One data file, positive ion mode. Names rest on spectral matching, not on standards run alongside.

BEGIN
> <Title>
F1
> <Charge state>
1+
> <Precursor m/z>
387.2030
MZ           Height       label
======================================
130.0653     151          C9H8N+
183.0920     242          C12H11N2+
184.0759     579          C12H10NO+
188.0707     102          C11H10NO2+ loss of C9H17N3O2
229.0974     999          C13H13N2O2+ loss of C7H14N2O2
END
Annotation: C20H27N4O4+ fits the precursor and fragments; [M+H]+ of C20H26N4O4. Structure not assigned. tR 137 s.

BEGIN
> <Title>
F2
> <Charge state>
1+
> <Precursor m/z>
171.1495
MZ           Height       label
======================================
55.0549      122          C4H7+ loss of C5H12N2O
69.0705      57           C5H9+ loss of C4H10N2O
72.0451      881          C3H6NO+ loss of C6H13N
72.0813      53           C4H10N+ loss of C5H9NO
83.0862      247          C6H11+ loss of C3H8N2O
86.0969      98           C5H12N+ loss of C4H7NO
88.9086      77
89.0715      999          C3H9N2O+ loss of C6H10
97.0080      60
98.0970      64           C6H12N+ loss of C3H7NO
126.0914     69           C7H12NO+ loss of C2H7N
147.9455     125
148.9775     43
171.1494     880          C9H19N2O+ (precursor)
END
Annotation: Likely formula C9H18N2O ([M+H]+, ion C9H19N2O+). Estimated probability 0.91. tR 151 s.
Candidates for C9H18N2O [M+H]+, with the chance of each: 3-Cyclohexyl-1,1-dimethylurea, CN(C)C(=O)NC1CCCCC1 (0.24) | other (0.76)

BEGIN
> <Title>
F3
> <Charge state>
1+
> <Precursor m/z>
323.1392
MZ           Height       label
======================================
91.0548      99           C7H7+
130.0653     82           C9H8N+ loss of C10H11NO3
132.0809     999          C9H10N+ loss of C10H9NO3
169.0760     46           C11H9N2+ loss of C8H10O3
178.0864     276          C10H12NO2+ loss of C9H7NO
220.1123     786          C16H14N+ loss of C3H5NO3
259.1239     69           C18H15N2+ loss of CH2O2 + H2O
277.1330     141
305.1289     194          C19H17N2O2+ loss of H2O
323.1410     49           C19H19N2O3+ (precursor)
END
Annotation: Likely formula C19H18N2O3 ([M+H]+, ion C19H19N2O3+). Estimated probability 0.91. tR 145 s.
Candidates for C19H18N2O3 [M+H]+, with the chance of each: O=C(CNC(Cc1ccccc1)C(=O)O)c1c[nH]c2ccccc12 (in silico) (0.19) | other (0.81)

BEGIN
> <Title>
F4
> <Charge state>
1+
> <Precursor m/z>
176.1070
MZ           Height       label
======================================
91.0546      32           C7H7+ loss of C4H7NO
93.9018      26
98.0605      74           C5H8NO+ loss of C6H6
105.0339     566          C7H5O+ loss of C4H9N
117.0703     79           C9H9+ loss of C2H5NO
118.0654     44           C8H8N+ loss of C3H6O
120.0809     52           C8H10N+ loss of C3H4O
125.0027     55
130.0654     214          C9H8N+ loss of C2H6O
131.0493     125          C9H7O+ loss of C2H7N
134.0603     169          C8H8NO+ loss of C3H6
152.9389     61
153.9369     39
158.0603     196
176.1070     999          C11H14NO+ (precursor)
END
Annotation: Composition C11H14NO+; not identified further. Estimated probability 0.97. tR 149 s.

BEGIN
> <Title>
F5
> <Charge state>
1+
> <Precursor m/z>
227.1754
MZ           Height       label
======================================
72.0450      54           C3H6NO+ loss of C9H17NO
86.0970      999          C5H12N+ loss of C7H11NO2
114.0917     157          C6H12NO+ loss of C6H11NO
154.1591     82           C10H20N+ loss of C2H3NO2
182.1541     241          C11H20NO+ loss of CH3NO
199.1807     50           C11H23N2O+ loss of CO
227.1753     260          C12H23N2O2+ (precursor)
END
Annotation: Composition C12H23N2O2+; not identified further. Class: Carboxylic acids and derivatives. Estimated probability 1.00. tR 140 s.

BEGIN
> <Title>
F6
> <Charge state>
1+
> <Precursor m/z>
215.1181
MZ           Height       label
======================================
68.0501      26           C4H6N+ loss of C9H9NO
70.0659      53           C4H8N+ loss of C9H7NO
74.0969      27
80.0502      16           C5H6N+ loss of C8H9NO
86.0604      20           C4H8NO+ loss of C9H7N
91.0547      24           C7H7+ loss of C6H8N2O
98.0604      45           C5H8NO+ loss of C8H7N
105.0337     14           C7H5O+ loss of C6H10N2
109.0764     189          C6H9N2+ loss of C7H6O
118.0651     16           C8H8N+ loss of C5H7NO
121.0760     31           C7H9N2+ loss of C6H6O
130.0653     271          C9H8N+ loss of C4H7NO
137.0710     357          C7H9N2O+ loss of C6H6
139.0865     87           C7H11N2O+ loss of C6H4
144.0446     45           C9H6NO+ loss of C4H9N
160.1118     47           C11H14N+ loss of C2HNO
169.0759     15           C11H9N2+ loss of C2H6O
170.0963     70           C12H12N+ loss of CH3NO
172.0394     23
187.1235     197          C12H15N2+ loss of CO
195.0911     25
197.0713     36
197.1079     162          C13H13N2+ loss of H2O
198.0555     17
198.0911     117          C13H12NO+ loss of NH3
215.1182     999          C13H15N2O+ (precursor)
END
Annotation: Likely formula C13H14N2O ([M+H]+, ion C13H15N2O+). Estimated probability 0.72. tR 154 s.

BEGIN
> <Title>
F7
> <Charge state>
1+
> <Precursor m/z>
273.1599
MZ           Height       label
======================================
91.0547      50           C7H7+ loss of C9H14N2O2
144.0444     41           C9H6NO+ loss of C7H15NO
149.1076     58           C9H13N2+ loss of C7H8O2
159.0916     111          C10H11N2+ loss of C6H10O2
164.0944     55
177.1025     120          C10H13N2O+ loss of C6H8O
182.1054     94
198.1147     80
199.1231     426          C13H15N2+ loss of C3H6O2
201.1022     63           C12H13N2O+ loss of C4H8O
211.1231     109          C14H15N2+ loss of C2H6O2
227.1181     346          C14H15N2O+ loss of C2H6O
237.1388     321          C16H17N2+ loss of 2 H2O
255.1138     76
255.1491     999          C16H19N2O+ loss of H2O
273.1590     900          C16H21N2O2+ (precursor)
END
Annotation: Likely formula C16H20N2O2 ([M+H]+, ion C16H21N2O2+). Estimated probability 0.99. tR 152 s.

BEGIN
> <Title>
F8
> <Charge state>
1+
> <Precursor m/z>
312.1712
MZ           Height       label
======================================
70.0658      43           C4H8N+
72.0812      22           C4H10N+
74.0969      49           C4H12N+
86.0969      21           C5H12N+
120.0815     23           C8H10N+ loss of C10H12N2O2
137.1072     118          C8H13N2+ loss of C10H9NO2
148.0762     19           C9H10NO+ loss of C9H12N2O
153.0659     42           C7H9N2O2+ loss of C11H13N
170.0970     83           C12H12N+ loss of C6H10N2O2
172.1116     19           C12H14N+ loss of C6H8N2O2
176.0947     16
201.1392     18           C13H17N2+ loss of C5H5NO2
211.1234     30           C14H15N2+ loss of C4H7NO2
213.1031     73           C13H13N2O+ loss of C5H9NO
213.1384     218          C14H17N2+ loss of C4H5NO2
221.1160     51           C11H15N3O2+•
229.1338     40           C14H17N2O+ loss of C4H5NO
239.1543     151          C16H19N2+ loss of C2H3NO2
241.1333     145          C15H17N2O+ loss of C3H5NO
267.1202     25
267.1488     137          C17H19N2O+ loss of CH3NO
269.1667     30
284.1456     26
284.1762     210          C17H22N3O+ loss of CO
292.3508     16
295.1438     21           C18H19N2O2+ loss of NH3
312.1710     999          C18H22N3O2+ (precursor)
END
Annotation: Composition C18H22N3O2+; not identified further. Estimated probability 0.98. tR 146 s.

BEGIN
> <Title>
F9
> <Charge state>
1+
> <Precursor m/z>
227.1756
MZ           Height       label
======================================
72.0451      57           C3H6NO+ loss of C9H17NO
86.0970      999          C5H12N+ loss of C7H11NO2
114.0917     160          C6H12NO+ loss of C6H11NO
154.1591     150          C10H20N+ loss of C2H3NO2
182.1541     245          C11H20NO+ loss of CH3NO
199.1806     93           C11H23N2O+ loss of CO
227.1764     310          C12H23N2O2+ (precursor)
END
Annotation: Composition C12H23N2O2+; not identified further. Estimated probability 1.00. tR 151 s.

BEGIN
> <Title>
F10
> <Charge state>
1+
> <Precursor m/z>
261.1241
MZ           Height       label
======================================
70.0658      896          C4H8N+ pyrrolinium (proline/pyrrolidine immonium)
98.0607      273          C5H8NO+ loss of C9H9NO2
107.0496     336          C7H7O+ hydroxybenzyl
120.0813     192
131.0491     69
136.0759     999          C8H10NO+ tyrosine immonium
147.0439     56           C9H7O2+ loss of C5H10N2O
154.0742     86
155.0815     140          C7H11N2O2+ loss of C7H6O
173.0967     129
187.1231     54
215.1193     86
233.1281     46           C13H17N2O2+ loss of CO
261.1252     428          C14H17N2O3+ (precursor)
END
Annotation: Putatively cyclo(tyrosyl-prolyl) (C14H16N2O3, [M+H]+): c1cc(O)ccc1CC1N=C(O)C2CCCN2C1=O Regioisomers cannot be ruled out by MS2. Belongs to Organic acids and derivatives > Carboxylic acids and derivatives. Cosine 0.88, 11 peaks. tR 135 s.

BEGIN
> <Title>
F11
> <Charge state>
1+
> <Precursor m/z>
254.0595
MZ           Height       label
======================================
68.0502      103          C4H6N+ loss of C6H6N2O3S
92.0500      179          C6H6N+ loss of C4H6N2O3S
93.0578      192          C6H7N+•
99.0558      193          C4H7N2O+ loss of C6H5NO2S
108.0448     547          C6H6NO+ loss of C4H6N2O2S
147.0792     135          C8H9N3+•
156.0114     999          C6H6NO2S+ loss of C4H6N2O
160.0871     138          C9H10N3+ loss of CH2O3S
188.0819     115          C10H10N3O+ loss of H2O2S
254.0594     238          C10H12N3O3S+ (precursor)
END
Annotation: Likely formula C10H11N3O3S ([M+H]+, ion C10H12N3O3S+). Class: Benzene and substituted derivatives. Estimated probability 1.00. tR 132 s.

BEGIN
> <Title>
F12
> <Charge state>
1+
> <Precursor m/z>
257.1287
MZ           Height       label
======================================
84.0814      999          C5H10N+ loss of C10H7NO2
140.0707     104          C7H10NO2+ loss of C8H7N
146.0601     323          C9H8NO+ loss of C6H9NO
257.1282     697          C15H17N2O2+ (precursor)
END
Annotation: Composition C15H17N2O2+; not identified further. Estimated probability 1.00. tR 150 s.

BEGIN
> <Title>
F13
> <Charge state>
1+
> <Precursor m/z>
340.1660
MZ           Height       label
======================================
120.0812     181          C8H10N+
165.1025     999          C9H13N2O+ loss of C10H9NO2
193.0973     678          C10H13N2O2+ loss of C9H9NO
215.1185     70           C13H15N2O+ loss of C6H7NO2
217.7734     110
243.1142     71           C14H15N2O2+ loss of C5H7NO
340.1652     133          C19H22N3O3+ (precursor)
END
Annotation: Composition C19H22N3O3+; not identified further. Estimated probability 0.99. tR 131 s.

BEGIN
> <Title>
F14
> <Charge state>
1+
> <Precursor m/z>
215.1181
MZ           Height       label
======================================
80.0501      37           C5H6N+ loss of C8H9NO
121.0762     137          C7H9N2+ loss of C6H6O
139.0866     236          C7H11N2O+ loss of C6H4
215.1179     999          C13H15N2O+ (precursor)
END
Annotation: Likely formula C13H14N2O ([M+H]+, ion C13H15N2O+). Estimated probability 0.99. tR 141 s.
Candidates for C13H14N2O [M+H]+, with the chance of each: 4-[(5,6-dimethylpyrazin-2-yl)methyl]phenol, Cc1ncc(Cc2ccc(O)cc2)nc1C (0.15) | Cc1cnc(C)c(Cc2ccc(O)cc2)n1 (in silico) (0.04) | other (0.81)

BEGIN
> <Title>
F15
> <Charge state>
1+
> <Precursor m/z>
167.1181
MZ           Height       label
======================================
70.0657      8            C4H8N+ loss of C5H7NO
83.0610      161          C4H7N2+ loss of C5H8O
84.9603      46
102.9706     8
107.0860     14           C8H11+ loss of CH4N2O
108.0688     8
109.0763     11           C6H9N2+ loss of C3H6O
111.0557     33           C5H7N2O+ loss of C4H8
111.0920     17           C6H11N2+ loss of C3H4O
121.0756     8            C7H9N2+ loss of C2H6O
122.0962     8            C8H12N+ loss of CH3NO
125.0712     67           C6H9N2O+ loss of C3H6
134.0841     10
137.0711     39           C7H9N2O+ loss of C2H6
138.0789     192          C7H10N2O+•
139.0867     69           C7H11N2O+ loss of C2H4
139.1230     31           C8H15N2+ loss of CO
149.1075     132          C9H13N2+ loss of H2O
150.0917     9            C9H12NO+ loss of NH3
151.0868     15           C8H11N2O+ loss of CH4
152.0945     14
167.1180     999          C9H15N2O+ (precursor)
END
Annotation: Likely formula C9H14N2O ([M+H]+, ion C9H15N2O+). Estimated probability 0.95. tR 132 s.
Candidates for C9H14N2O [M+H]+, with the chance of each: CCC(C)c1nccnc1OC (0.25) | CCC(C)c1cnc(C)c(O)n1 (in silico) (0.03) | CCC(C)c1ncc(C)[nH]c1=O (in silico) (0.03) | other (0.69)

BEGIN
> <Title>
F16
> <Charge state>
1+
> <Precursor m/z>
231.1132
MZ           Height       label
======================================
70.0658      59           C4H8N+ loss of C9H7NO2
86.0973      22
91.0548      63           C7H7+ loss of C6H8N2O2
105.0700     28           C8H9+ loss of C5H6N2O2
107.0496     44           C7H7O+ loss of C6H8N2O
111.9230     16
113.0713     28           C5H9N2O+ loss of C8H6O
118.0656     54           C8H8N+ loss of C5H7NO2
120.0810     17           C8H10N+ loss of C5H5NO2
121.0651     187          C8H9O+ loss of C5H6N2O
134.0601     90           C8H8NO+ loss of C5H7NO
161.0707     32           C9H9N2O+ loss of C4H6O
168.2023     15
174.0904     28
175.0501     19           C9H7N2O2+ loss of C4H8
177.0653     16           C9H9N2O2+ loss of C4H6
181.0979     24           C9H13N2O2+ loss of C4H2
186.0912     21           C12H12NO+ loss of CH3NO
188.1079     65           C12H14NO+ loss of HNCO
203.0808     81
203.1178     44           C12H15N2O+ loss of CO
207.9836     34
213.0666     21
213.1109     90
214.0876     41           C13H12NO2+ loss of NH3
216.0887     30
231.1134     999          C13H15N2O2+ (precursor)
END
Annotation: Composition C13H15N2O2+; not identified further. Estimated probability 0.97. tR 151 s.
Candidates for C13H16N2O3 [M+H-H2O]+, with the chance of each: N-[(2-methoxyphenyl)methyl]-5-oxopyrrolidine-2-carboxamide, COc1ccccc1CNC(=O)C1CCC(=O)N1 (0.07) | N-[(4-methoxyphenyl)methyl]-5-oxopyrrolidine-2-carboxamide, COc1ccc(CNC(=O)C2CCC(=O)N2)cc1 (0.03) | other (0.90)

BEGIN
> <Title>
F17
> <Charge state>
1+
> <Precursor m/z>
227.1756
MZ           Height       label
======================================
69.0706      41           C5H9+ loss of C7H14N2O2
86.0970      999          C5H12N+ loss of C7H11NO2
114.0917     137          C6H12NO+ loss of C6H11NO
154.1591     234          C10H20N+ loss of C2H3NO2
182.1541     149          C11H20NO+ loss of CH3NO
199.1807     137          C11H23N2O+ loss of CO
227.1755     266          C12H23N2O2+ (precursor)
END
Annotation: Composition C12H23N2O2+; not identified further. Class: Carboxylic acids and derivatives. Estimated probability 1.00. tR 145 s.

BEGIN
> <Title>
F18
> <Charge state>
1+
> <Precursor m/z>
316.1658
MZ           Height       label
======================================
69.0703      77
73.0401      55           C2H5N2O+
86.0970      357          C5H12N+
87.0559      42
114.0428     43
120.0809     61           C8H10N+ loss of C9H12N2O3
126.0915     45           C7H12NO+ loss of C10H10N2O2
127.1230     87           C7H15N2+ loss of C10H7NO3
130.0654     343          C9H8N+ loss of C8H14N2O3
132.0444     53           C8H6NO+ loss of C9H16N2O2
134.0604     152          C8H8NO+ loss of C9H14N2O2
146.0601     290          C9H8NO+ loss of C8H14N2O2
155.1179     280          C8H15N2O+ loss of C9H7NO2
157.0762     490          C10H9N2+ loss of C7H13NO3
158.0603     327          C10H8NO+ loss of C7H14N2O2
159.0919     41           C10H11N2+ loss of C7H11NO3
166.1102     44
171.1129     500          C8H15N2O2+ loss of C9H7NO
175.0867     669          C10H11N2O+ loss of C7H11NO2
183.1129     164          C9H15N2O2+ loss of C8H7NO
185.0706     121          C11H9N2O+ loss of C6H13NO2
195.1122     66           C10H15N2O2+ loss of C7H7NO
243.1489     318          C15H19N2O+ loss of C2H3NO2
270.1015     47
270.1602     455          C16H20N3O+ loss of CH2O2
288.1719     82           C16H22N3O2+ loss of CO
298.1553     999          C17H20N3O2+ loss of H2O
316.1637     189          C17H22N3O3+ (precursor)
END
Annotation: [M+H]+ of C17H21N3O3; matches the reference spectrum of CC(C)CC1NC(=O)C2CC3(O)c4ccccc4NC3N2C1=O. Stereochemistry is not determined. Belongs to Indoles and derivatives. tR 145 s.

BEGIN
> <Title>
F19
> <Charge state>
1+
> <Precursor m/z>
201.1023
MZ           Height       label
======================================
82.1142      11
86.0969      31
107.0614     12           C6H7N2+ loss of C6H6O
114.0554     13
123.0564     22           C6H7N2O+ loss of C6H6
130.0653     30           C9H8N+ loss of C3H5NO
132.9589     16
141.0660     173
146.0601     38           C9H8NO+ loss of C3H5N
155.9747     68
156.0810     198          C11H10N+ loss of CH3NO
158.0601     12           C10H8NO+ loss of C2H5N
173.0710     31           C10H9N2O+ loss of C2H4
173.1076     39           C11H13N2+ loss of CO
177.9566     61
183.0915     123          C12H11N2+ loss of H2O
184.0756     49           C12H10NO+ loss of NH3
201.1024     999          C12H13N2O+ (precursor)
END
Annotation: Composition C12H13N2O+; not identified further. Estimated probability 0.98. tR 147 s.

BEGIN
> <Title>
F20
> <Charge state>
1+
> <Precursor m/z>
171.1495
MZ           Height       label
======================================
55.0551      116          C4H7+ loss of C5H12N2O
69.0706      91           C5H9+ loss of C4H10N2O
72.0451      861          C3H6NO+ loss of C6H13N
72.0814      51           C4H10N+ loss of C5H9NO
83.0862      242          C6H11+ loss of C3H8N2O
86.0970      131          C5H12N+ loss of C4H7NO
88.9085      61
89.0715      999          C3H9N2O+ loss of C6H10
98.0969      50           C6H12N+ loss of C3H7NO
126.0916     77           C7H12NO+ loss of C2H7N
147.9453     143
148.9772     59
171.1493     855          C9H19N2O+ (precursor)
END
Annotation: Likely formula C9H18N2O ([M+H]+, ion C9H19N2O+). Estimated probability 0.95. tR 133 s.
Candidates for C9H18N2O [M+H]+, with the chance of each: 3-Cyclohexyl-1,1-dimethylurea, CN(C)C(=O)NC1CCCCC1 (0.35) | other (0.65)

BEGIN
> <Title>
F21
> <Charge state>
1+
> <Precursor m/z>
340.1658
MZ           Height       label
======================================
70.0658      132          C4H8N+
137.0709     49           C7H9N2O+
138.0792     54
147.0440     32           C9H7O2+ loss of C10H15N3O
149.1075     136          C9H13N2+ loss of C10H9NO3
177.1024     652          C10H13N2O+ loss of C9H9NO2
199.0870     42           C12H11N2O+ loss of C7H11NO2
210.1092     28
233.1161     134          C12H15N3O2+•
234.1239     47           C12H16N3O2+ loss of C7H6O
243.1128     122          C14H15N2O2+ loss of C5H7NO
244.1200     33
253.1161     59
312.1694     33
340.1649     999          C19H22N3O3+ (precursor)
END
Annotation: Composition C19H22N3O3+; not identified further. Class: Carboxylic acids and derivatives. Estimated probability 0.96. tR 145 s.

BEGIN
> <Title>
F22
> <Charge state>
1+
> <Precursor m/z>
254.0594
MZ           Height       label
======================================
68.0502      103          C4H6N+ loss of C6H6N2O3S
92.0500      136          C6H6N+ loss of C4H6N2O3S
93.0579      204          C6H7N+•
99.0556      218          C4H7N2O+ loss of C6H5NO2S
108.0448     551          C6H6NO+ loss of C4H6N2O2S
110.0604     59           C6H8NO+ loss of C4H4N2O2S
117.0699     43           C9H9+ loss of CH3N3O3S
137.1074     40
147.0789     120          C8H9N3+•
148.0874     46           C8H10N3+ loss of C2H2O3S
156.0115     999          C6H6NO2S+ loss of C4H6N2O
160.0866     133          C9H10N3+ loss of CH2O3S
188.0822     85           C10H10N3O+ loss of H2O2S
END
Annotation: Likely formula C10H11N3O3S ([M+H]+, ion C10H12N3O3S+). Class: Benzene and substituted derivatives. Estimated probability 0.99. tR 143 s.

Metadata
Source: Bacillus subtilis
Treatment: sulfadimethoxine
Study: ChemProp2-Xenobiotic Metabolism
Keywords: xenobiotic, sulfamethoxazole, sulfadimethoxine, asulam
